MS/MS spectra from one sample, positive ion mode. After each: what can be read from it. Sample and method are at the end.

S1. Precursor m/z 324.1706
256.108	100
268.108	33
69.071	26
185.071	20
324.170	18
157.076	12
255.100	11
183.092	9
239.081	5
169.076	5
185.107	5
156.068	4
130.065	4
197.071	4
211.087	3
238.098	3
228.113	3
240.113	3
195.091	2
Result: Fragments: 268.108 C15H14N3O2+, 256.108 C14H14N3O2+. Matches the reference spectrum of neoechinulin A. Formula C19H21N3O2, ion [M+H]+, structure C=CC(C)(C)c1[nH]c2ccccc2c1C=C1NC(=O)C(C)NC1=O. Ambiguous: C=CC(C)(C)c1[nH]c2ccccc2c1Cc1[nH]c(=O)c(C)nc1O fits too. tR 152 s.

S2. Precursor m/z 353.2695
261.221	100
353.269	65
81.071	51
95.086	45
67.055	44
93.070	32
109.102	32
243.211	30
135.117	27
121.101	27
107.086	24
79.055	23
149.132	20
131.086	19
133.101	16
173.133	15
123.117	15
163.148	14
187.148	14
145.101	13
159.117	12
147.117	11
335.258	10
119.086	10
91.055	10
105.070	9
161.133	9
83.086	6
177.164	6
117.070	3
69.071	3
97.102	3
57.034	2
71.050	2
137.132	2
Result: Composition C21H37O4+; not identified further. Estimated probability 1.00. tR 272 s.

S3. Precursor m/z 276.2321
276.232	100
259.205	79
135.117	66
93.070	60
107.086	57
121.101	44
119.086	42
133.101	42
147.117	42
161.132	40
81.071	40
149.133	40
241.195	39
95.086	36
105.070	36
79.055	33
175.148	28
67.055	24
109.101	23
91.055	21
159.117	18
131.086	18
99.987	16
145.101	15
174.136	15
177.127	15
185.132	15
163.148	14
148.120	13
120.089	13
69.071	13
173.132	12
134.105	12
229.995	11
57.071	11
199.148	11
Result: Composition C18H30NO+; not identified further. Estimated probability 0.97. tR 219 s.

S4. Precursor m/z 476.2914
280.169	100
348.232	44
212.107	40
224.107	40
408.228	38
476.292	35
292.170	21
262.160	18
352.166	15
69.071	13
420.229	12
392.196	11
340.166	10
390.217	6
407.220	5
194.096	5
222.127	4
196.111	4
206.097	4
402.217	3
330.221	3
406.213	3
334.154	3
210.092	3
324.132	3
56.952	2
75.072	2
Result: Likely formula C29H37N3O3 ([M+H]+, ion C29H38N3O3+). Estimated probability 0.92. tR 246 s.

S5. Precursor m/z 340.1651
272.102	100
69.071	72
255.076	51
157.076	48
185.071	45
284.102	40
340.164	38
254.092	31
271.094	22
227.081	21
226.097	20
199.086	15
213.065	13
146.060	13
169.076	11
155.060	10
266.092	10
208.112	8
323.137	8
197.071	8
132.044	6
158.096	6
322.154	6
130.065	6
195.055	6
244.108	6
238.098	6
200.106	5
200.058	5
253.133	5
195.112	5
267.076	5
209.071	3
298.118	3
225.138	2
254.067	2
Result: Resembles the [M+H]+ spectrum of neoechinulin A (C=CC(C)(C)c1[nH]c2ccccc2c1C=C1NC(=O)C(C)NC1=O, m/z 324.1707); the precursor differs by +O. Ion C19H22N3O3+, neutral C19H21N3O3. Treat the relationship as a lead only. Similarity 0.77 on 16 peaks. tR 140 s.

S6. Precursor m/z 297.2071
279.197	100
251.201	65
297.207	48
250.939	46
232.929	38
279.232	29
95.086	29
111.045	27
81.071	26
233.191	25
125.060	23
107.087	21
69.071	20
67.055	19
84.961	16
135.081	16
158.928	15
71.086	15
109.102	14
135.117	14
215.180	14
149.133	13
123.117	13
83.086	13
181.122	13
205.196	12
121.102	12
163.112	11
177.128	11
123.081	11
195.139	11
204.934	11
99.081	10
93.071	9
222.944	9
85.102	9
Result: Composition C17H29O4+; not identified further. Estimated probability 0.92. tR 228 s.

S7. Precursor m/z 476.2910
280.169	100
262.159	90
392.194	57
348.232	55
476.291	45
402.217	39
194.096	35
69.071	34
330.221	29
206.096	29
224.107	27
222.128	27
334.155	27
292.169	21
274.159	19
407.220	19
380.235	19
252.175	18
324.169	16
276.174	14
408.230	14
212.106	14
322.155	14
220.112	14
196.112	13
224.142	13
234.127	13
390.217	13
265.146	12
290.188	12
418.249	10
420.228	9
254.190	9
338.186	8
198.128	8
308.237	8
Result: Fragment formulas: 348.232 C24H30NO+, 280.169 C19H22NO+, 262.159 C19H20N+. Likely formula C29H37N3O3 ([M+H]+, ion C29H38N3O3+). Estimated probability 0.93. tR 209 s.

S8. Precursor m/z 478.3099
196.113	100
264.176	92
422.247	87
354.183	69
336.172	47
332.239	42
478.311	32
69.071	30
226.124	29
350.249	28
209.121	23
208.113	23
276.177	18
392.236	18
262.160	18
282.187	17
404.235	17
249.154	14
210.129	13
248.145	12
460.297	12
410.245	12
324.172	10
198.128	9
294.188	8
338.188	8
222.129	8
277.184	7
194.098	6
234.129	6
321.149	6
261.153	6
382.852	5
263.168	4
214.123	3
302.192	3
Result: Likely formula C29H39N3O3 ([M+H]+, ion C29H40N3O3+). Estimated probability 0.96. tR 236 s.

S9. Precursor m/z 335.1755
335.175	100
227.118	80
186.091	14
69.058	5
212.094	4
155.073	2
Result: Likely formula C21H22N2O2 ([M+H]+, ion C21H23N2O2+). Estimated probability 0.88. tR 240 s.

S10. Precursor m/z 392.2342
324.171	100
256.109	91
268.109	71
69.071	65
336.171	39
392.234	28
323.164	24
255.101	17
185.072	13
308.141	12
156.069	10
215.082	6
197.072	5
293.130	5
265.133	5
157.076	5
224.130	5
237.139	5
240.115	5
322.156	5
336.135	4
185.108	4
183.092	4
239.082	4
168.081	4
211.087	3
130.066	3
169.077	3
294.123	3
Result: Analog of neoechinulin A (C=CC(C)(C)c1[nH]c2ccccc2c1C=C1NC(=O)C(C)NC1=O); mass difference +68.0626, +C5H8. Likely C24H29N3O2, observed as [M+H]+. The link is tentative. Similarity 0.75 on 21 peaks. tR 222 s.

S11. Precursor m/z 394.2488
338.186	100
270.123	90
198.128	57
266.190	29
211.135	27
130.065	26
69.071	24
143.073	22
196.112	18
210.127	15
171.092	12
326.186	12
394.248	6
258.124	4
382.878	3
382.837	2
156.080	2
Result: Assigned ions: 338.186 C20H24N3O2+, 270.123 C15H16N3O2+. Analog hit: echinulin | C=CC(C)(C)c1[nH]c2c(CC=C(C)C)cc(CC=C(C)C)cc2c1CC1NC(=O)C(C)NC1=O | [M+H]+ | delta -68.0626 | -C5H8. Ion C24H32N3O2+, neutral C24H31N3O2. The link is tentative. tR 213 s.

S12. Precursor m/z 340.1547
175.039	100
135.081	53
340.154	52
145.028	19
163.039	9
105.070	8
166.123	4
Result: Composition C20H22NO4+; not identified further. Estimated probability 1.00. tR 204 s.

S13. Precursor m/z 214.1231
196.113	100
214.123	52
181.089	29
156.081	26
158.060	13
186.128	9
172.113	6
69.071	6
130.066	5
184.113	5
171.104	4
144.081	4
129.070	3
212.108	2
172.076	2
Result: Likely formula C14H15NO ([M+H]+, ion C14H16NO+). Estimated probability 0.87. tR 180 s.
Structure candidates for C14H15NO [M+H]+, most likely first: [6-[(1E)-3-methylbuta-1,3-dienyl]-1H-indol-3-yl]methanol, C=C(C)C=Cc1ccc2c(CO)c[nH]c2c1: 0.10; not listed: 0.90

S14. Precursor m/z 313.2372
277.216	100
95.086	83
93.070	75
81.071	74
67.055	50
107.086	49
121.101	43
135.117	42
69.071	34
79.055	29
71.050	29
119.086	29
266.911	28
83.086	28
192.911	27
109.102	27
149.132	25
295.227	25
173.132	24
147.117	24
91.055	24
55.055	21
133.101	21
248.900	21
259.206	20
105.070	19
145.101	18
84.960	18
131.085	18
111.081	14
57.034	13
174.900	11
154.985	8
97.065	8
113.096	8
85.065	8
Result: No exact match. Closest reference: FA 18:2;O3 ([M+H-H2O]+ 311.2217), shifted by +2.0157 (+H2). That gives C18H33O4+. Treat the relationship as a lead only. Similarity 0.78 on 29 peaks. tR 213 s.

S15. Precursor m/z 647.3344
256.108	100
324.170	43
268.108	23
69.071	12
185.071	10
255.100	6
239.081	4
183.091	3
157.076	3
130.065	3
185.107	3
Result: Fragments: 324.170 C19H22N3O2+, 268.108 C15H14N3O2+, 256.108 C14H14N3O2+. Composition C38H43N6O4+; not identified further. Estimated probability 0.96. tR 154 s.
Structure candidates, most likely first: neoechinulin A, C=CC(C)(C)c1[nH]c2ccccc2c1C=C1NC(=O)C(C)NC1=O as [2M+H]+: 0.30; C=CC(C)(C)c1[nH]c2ccccc2c1C1C(c2c(C(C)(C)C=C)[nH]c3ccccc23)C2(N=C(O)C(C)N=C2O)C12N=C(O)C(C)N=C2O as [M+H]+: 0.05; not listed: 0.65

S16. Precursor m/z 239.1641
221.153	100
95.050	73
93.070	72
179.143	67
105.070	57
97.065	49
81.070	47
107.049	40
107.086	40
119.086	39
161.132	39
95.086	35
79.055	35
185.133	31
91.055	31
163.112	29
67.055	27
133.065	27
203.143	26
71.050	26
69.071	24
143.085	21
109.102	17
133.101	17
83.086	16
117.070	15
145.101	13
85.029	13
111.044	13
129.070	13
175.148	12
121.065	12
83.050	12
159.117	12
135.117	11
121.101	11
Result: Composition C14H23O3+; not identified further. Estimated probability 0.99. tR 195 s.

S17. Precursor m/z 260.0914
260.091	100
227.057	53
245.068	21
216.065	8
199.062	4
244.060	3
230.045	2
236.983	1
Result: Level 2: Skimmianine | C14H13NO4 | [M+H]+ | COc1ccc2c(OC)c3ccoc3nc2c1OC. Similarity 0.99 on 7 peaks. tR 149 s.

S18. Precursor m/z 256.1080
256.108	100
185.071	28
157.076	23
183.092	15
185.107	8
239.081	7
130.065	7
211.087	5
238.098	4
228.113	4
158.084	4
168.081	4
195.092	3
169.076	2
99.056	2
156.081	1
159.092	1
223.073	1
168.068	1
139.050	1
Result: Composition C14H14N3O2+; not identified further. Estimated probability 1.00. tR 153 s.

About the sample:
Sample origin: Trichosanthes ovigera
Mass spectrometer: Q Exactive
Run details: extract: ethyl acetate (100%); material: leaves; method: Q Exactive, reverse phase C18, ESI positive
Dataset: sdiv ecometabolomics toydataset
Tags: ecometabolomics
